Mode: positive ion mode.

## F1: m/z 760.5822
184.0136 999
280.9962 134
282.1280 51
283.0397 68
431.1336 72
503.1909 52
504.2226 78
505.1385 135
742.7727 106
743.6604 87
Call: The ion is C42H83NO8P+. Likely class: Glycerophospholipids. Confidence 0.97. tR 4858 s.

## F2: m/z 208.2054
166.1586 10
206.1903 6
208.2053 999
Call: The ion is C14H26N+. Confidence 1.00. tR 5119 s.
Peak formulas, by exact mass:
- m/z 208.2053 C14H26N+ precursor
- m/z 166.1586 C11H20N+ loss of C3H6

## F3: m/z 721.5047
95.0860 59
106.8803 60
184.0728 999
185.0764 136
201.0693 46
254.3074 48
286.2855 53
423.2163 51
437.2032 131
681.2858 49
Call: No annotation. tR 5159 s.

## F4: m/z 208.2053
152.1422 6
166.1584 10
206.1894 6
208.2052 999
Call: The ion is C14H26N+. Confidence 1.00. tR 5185 s.
Peak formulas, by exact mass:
- m/z 208.2052 C14H26N+ precursor
- m/z 166.1584 C11H20N+ loss of C3H6
- m/z 152.1422 C10H18N+ loss of C4H8

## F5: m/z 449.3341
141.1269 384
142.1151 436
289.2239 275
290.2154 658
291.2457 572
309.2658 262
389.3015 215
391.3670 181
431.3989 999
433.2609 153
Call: No annotation. tR 5331 s.

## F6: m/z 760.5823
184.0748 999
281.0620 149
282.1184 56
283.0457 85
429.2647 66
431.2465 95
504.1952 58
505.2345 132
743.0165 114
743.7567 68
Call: Ion C42H83NO8P+, likely [M+H]+ of C42H82NO8P; structure open. Likely class: Glycerophospholipids. Confidence 1.00. tR 5380 s.
Peak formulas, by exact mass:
- m/z 184.0748 C12H10NO+

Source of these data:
Sample origin: Homo sapiens
MS platform: LTQ Orbitrap Velos
Time: 24 h
Material: primary lung fibroblasts
Treatment: mock infection (control)
Method: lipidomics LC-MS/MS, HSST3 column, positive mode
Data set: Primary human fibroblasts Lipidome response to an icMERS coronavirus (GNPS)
